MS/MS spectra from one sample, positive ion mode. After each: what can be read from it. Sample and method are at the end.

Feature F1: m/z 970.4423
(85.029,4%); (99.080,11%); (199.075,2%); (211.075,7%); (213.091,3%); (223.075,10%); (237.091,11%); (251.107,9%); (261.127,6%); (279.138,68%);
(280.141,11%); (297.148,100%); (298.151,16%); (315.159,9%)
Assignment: C50H68NO18+; most likely C25H32O9 as [2M+NH4]+. No structure assigned. Another ion of the same compound would help confirm this. Observed at 144 s.
Peak formulas, by exact mass: 315.159: C19H23O4+; 297.148: C19H21O3+; 279.138: C19H19O2+; 261.127: C19H17O+; 251.107: C17H15O2+; 237.091: C16H13O2+; 223.075: C15H11O2+; 211.075: C14H11O2+; 99.080: C6H11O+

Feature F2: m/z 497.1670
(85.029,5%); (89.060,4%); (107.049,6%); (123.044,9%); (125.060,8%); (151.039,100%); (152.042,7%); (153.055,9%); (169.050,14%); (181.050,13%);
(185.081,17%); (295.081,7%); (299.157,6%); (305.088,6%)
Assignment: C23H29O12+; most likely C23H28O12 as [M+H]+. No structure assigned. Class: Tannins. Observed at 147 s.
Ranked candidates for C23H28O12 [M+H]+: COc1cc(C(=O)OCC2OC(Oc3cc(OC)c(OC)c(OC)c3)C(O)C(O)C2O)ccc1O, p=0.52; something else, p=0.48
Peak formulas, by exact mass: 305.088: C12H17O9+; 295.081: C14H15O7+; 185.081: C9H13O4+; 181.050: C9H9O4+; 169.050: C8H9O4+; 153.055: C8H9O3+; 151.039: C8H7O3+; 125.060: C7H9O2+; 123.044: C7H7O2+; 107.049: C7H7O+; 89.060: C4H9O2+; 85.029: C4H5O2+

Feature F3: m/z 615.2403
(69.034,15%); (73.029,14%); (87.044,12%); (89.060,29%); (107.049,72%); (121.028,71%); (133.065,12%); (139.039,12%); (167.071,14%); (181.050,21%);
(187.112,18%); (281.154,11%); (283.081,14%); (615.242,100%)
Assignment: C30H40NaO12+; most likely C30H40O12 as [M+Na]+. No structure assigned. Observed at 157 s.
Peak formulas, by exact mass: 615.242: C30H40NaO12+ (precursor); 283.081: C13H15O7+; 281.154: C19H21O2+; 187.112: C13H15O+; 181.050: C9H9O4+; 167.071: C9H11O3+; 139.039: C7H7O3+; 133.065: C9H9O+; 121.028: C7H5O2+; 107.049: C7H7O+; 89.060: C4H9O2+; 87.044: C4H7O2+; 73.029: C3H5O2+; 69.034: C4H5O+

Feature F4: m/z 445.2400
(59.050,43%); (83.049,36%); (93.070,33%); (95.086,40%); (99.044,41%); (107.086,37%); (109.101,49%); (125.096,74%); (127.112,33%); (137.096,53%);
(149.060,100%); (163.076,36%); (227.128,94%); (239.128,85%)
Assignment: Ion formula C22H37O9+; adduct and structure open. Observed at 191 s.
Peak formulas, by exact mass: 239.128: C13H19O4+; 227.128: C12H19O4+; 163.076: C10H11O2+; 149.060: C9H9O2+; 137.096: C9H13O+; 127.112: C8H15O+; 125.096: C8H13O+; 109.101: C8H13+; 107.086: C8H11+; 99.044: C5H7O2+; 95.086: C7H11+; 93.070: C7H9+; 83.049: C5H7O+; 59.050: C3H7O+

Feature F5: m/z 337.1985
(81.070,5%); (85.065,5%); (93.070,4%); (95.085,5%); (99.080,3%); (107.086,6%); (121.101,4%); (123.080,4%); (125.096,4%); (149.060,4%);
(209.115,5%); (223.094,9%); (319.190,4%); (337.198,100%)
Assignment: Ion formula C17H30NaO5+; adduct and structure open. Another ion of the same compound would help confirm this. Observed at 203 s.
Peak formulas, by exact mass: 337.198: C17H30NaO5+ (precursor); 223.094: C10H16NaO4+; 209.115: C10H18NaO3+; 149.060: C9H9O2+; 125.096: C8H13O+; 123.080: C8H11O+; 121.101: C9H13+; 107.086: C8H11+; 99.080: C6H11O+; 95.085: C7H11+; 93.070: C7H9+; 85.065: C5H9O+; 81.070: C6H9+

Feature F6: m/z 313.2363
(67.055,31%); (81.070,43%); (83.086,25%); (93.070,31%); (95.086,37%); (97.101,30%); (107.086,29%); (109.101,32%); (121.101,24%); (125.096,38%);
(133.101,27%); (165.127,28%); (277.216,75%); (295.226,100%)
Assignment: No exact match. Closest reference: FA 18:1;O2 ([M+H-H2O]+ 297.2424), shifted by +15.9949 (+O). 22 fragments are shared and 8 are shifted. Ion formula C18H33O4+. Treat the relationship as a lead only. Observed at 223 s.
Peak formulas, by exact mass: 295.226: C18H31O3+ (H2O lost); 277.216: C18H29O2+ (2 H2O lost); 165.127: C11H17O+; 133.101: C10H13+; 125.096: C8H13O+; 121.101: C9H13+; 109.101: C8H13+; 107.086: C8H11+; 97.101: C7H13+; 95.086: C7H11+; 93.070: C7H9+; 83.086: C6H11+; 81.070: C6H9+; 67.055: C5H7+

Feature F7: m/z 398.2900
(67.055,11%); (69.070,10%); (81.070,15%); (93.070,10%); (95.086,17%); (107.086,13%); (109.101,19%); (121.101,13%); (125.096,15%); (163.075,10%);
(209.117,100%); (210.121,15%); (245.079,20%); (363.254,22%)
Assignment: C22H40NO5+; most likely C22H36O5 as [M+NH4]+. No structure assigned. Observed at 239 s.
Peak formulas, by exact mass: 363.254: C22H35O4+ (H2O + NH3 lost); 209.117: C12H17O3+; 163.075: C10H11O2+; 125.096: C8H13O+; 121.101: C9H13+; 109.101: C8H13+; 107.086: C8H11+; 95.086: C7H11+; 93.070: C7H9+; 81.070: C6H9+; 69.070: C5H9+; 67.055: C5H7+

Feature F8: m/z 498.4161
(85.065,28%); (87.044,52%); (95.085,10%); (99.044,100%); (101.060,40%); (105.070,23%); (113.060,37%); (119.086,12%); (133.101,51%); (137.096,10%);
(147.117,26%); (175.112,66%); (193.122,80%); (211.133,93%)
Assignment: Tentative composition C29H56NO5+. Another ion of the same compound would help confirm this. Observed at 347 s.
Peak formulas, by exact mass: 211.133: C12H19O3+; 193.122: C12H17O2+; 175.112: C12H15O+; 147.117: C11H15+; 137.096: C9H13O+; 133.101: C10H13+; 119.086: C9H11+; 113.060: C6H9O2+; 105.070: C8H9+; 101.060: C5H9O2+; 99.044: C5H7O2+; 95.085: C7H11+; 87.044: C4H7O2+; 85.065: C5H9O+

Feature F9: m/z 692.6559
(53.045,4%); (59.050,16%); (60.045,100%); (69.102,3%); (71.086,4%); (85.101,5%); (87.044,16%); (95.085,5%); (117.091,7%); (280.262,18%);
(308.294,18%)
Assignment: Precursor ion composition C44H86NO4+; no structure assigned. Observed at 375 s.
Peak formulas, by exact mass: 308.294: C20H38NO+; 280.262: C18H34NO+; 117.091: C6H13O2+; 95.085: C7H11+; 87.044: C4H7O2+; 85.101: C6H13+; 71.086: C5H11+; 60.045: C2H6NO+; 59.050: C3H7O+

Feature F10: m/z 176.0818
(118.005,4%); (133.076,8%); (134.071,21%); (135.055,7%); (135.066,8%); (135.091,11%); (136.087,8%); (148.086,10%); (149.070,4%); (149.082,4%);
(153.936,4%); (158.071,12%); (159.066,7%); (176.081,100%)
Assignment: Ion formula C9H10N3O+; adduct and structure open. Observed at 382 s.
Peak formulas, by exact mass: 176.081: C9H10N3O+ (precursor); 158.071: C9H8N3+ (H2O lost); 149.070: C8H9N2O+ (HCN lost); 148.086: C8H10N3+ (CO lost); 135.055: C7H7N2O+ (C2H3N lost); 134.071: C7H8N3+ (C2H2O lost); 133.076: C8H9N2+ (HNCO lost)

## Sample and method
Organism or sample type: Homo sapiens
Instrument: Q Exactive
Study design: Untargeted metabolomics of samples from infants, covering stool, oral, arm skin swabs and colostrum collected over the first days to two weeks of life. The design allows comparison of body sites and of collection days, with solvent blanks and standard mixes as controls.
Material: arm skin swab
Method: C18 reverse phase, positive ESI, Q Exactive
Extract: ethanol-water (9:1)
Time: day 7
